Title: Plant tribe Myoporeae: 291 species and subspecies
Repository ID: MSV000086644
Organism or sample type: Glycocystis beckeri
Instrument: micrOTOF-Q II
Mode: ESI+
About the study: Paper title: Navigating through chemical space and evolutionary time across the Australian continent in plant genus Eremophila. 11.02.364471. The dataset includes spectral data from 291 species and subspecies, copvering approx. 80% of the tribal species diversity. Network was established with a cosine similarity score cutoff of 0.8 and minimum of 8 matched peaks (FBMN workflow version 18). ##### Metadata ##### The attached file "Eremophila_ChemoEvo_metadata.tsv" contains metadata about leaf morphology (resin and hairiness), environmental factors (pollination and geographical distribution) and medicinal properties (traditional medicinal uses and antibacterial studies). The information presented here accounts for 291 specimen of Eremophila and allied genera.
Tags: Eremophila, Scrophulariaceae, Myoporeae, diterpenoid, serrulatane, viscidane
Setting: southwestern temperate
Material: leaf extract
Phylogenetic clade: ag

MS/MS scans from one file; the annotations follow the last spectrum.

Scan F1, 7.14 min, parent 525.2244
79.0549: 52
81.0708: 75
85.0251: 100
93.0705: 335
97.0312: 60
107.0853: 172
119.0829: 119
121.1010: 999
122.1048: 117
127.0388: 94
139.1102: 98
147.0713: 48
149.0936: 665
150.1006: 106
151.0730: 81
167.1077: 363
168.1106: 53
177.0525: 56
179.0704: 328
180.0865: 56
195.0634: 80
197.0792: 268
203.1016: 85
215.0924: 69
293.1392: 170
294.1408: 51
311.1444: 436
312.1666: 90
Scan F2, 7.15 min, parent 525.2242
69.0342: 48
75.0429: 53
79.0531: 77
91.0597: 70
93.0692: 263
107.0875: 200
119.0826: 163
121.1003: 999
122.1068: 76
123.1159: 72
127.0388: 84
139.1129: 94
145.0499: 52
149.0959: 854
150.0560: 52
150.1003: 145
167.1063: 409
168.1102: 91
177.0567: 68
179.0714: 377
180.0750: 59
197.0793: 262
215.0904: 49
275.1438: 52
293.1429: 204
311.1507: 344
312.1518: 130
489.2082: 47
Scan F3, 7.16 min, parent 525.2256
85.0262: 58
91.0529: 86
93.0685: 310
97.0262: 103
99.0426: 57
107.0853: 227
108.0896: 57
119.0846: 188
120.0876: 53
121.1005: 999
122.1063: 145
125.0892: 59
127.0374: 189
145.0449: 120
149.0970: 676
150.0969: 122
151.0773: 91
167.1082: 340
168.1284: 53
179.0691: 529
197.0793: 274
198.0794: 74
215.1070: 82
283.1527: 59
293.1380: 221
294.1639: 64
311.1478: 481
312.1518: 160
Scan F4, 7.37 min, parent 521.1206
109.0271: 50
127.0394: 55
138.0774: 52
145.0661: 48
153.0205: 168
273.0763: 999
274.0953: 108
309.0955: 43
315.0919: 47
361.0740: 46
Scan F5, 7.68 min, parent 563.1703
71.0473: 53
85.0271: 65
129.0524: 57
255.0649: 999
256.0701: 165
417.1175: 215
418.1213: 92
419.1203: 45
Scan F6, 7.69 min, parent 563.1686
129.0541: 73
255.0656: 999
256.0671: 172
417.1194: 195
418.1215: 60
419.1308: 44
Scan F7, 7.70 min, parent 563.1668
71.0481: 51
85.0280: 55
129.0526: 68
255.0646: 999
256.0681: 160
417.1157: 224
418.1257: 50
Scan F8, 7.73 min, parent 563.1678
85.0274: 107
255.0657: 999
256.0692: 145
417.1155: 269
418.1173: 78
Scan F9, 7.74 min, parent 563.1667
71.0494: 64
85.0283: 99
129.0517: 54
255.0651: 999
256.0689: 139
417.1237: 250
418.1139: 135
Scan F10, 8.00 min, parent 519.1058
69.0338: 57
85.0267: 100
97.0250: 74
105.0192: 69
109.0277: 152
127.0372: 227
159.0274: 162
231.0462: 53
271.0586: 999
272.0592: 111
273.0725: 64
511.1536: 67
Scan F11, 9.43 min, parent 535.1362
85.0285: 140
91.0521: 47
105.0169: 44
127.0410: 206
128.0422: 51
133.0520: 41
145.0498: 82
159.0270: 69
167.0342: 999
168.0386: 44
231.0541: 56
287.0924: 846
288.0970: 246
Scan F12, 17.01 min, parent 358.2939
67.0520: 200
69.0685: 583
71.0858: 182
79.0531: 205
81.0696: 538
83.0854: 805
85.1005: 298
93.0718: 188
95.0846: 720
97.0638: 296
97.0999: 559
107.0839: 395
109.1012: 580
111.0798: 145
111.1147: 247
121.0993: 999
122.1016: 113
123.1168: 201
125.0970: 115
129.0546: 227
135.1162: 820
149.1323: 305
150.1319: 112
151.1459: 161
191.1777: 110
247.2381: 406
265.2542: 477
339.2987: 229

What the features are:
F1 (525.2244): Fragment formulas: 167.1077 C10H15O2+, 121.1010 C9H13+, 93.0705 C7H9+. Ion formula C26H37O11+; adduct and structure open. Confidence 1.00.
F2 (525.2242): Ion formula C26H37O11+; adduct and structure open.
F3 (525.2256): Ion formula C26H37O11+; adduct and structure open.
F4 (521.1206): C24H25O13+; most likely C24H24O13 as [M+H]+. No structure assigned.
Ranked candidates for C24H24O13 [M+H]+: O=C(O)CC(=O)OCC1OC(Oc2cc(O)c3c(c2)OC(c2ccc(O)cc2)CC3=O)C(O)C(O)C1O 0.48; O=C(O)CC(=O)OCC1OC(Oc2ccc(C3CC(=O)c4c(O)cc(O)cc4O3)cc2)C(O)C(O)C1O (in silico) 0.04; not listed 0.48
F5 (563.1703): C27H31O13+; most likely C27H30O13 as [M+H]+. No structure assigned.
F6 (563.1686): C27H31O13+; most likely C27H30O13 as [M+H]+. No structure assigned. Confidence 0.98.
F7 (563.1668): C27H31O13+; most likely C27H30O13 as [M+H]+. No structure assigned. Confidence 0.99.
F8 (563.1678): C27H31O13+; most likely C27H30O13 as [M+H]+. No structure assigned.
F9 (563.1667): C27H31O13+; most likely C27H30O13 as [M+H]+. No structure assigned.
F10 (519.1058): C24H23O13+; most likely C24H22O13 as [M+H]+. No structure assigned.
F11 (535.1362): Ion formula C25H27O13+; adduct and structure open. Confidence 1.00.
F12 (358.2939): Ion formula C20H40NO4+; adduct and structure open. Confidence 0.90.
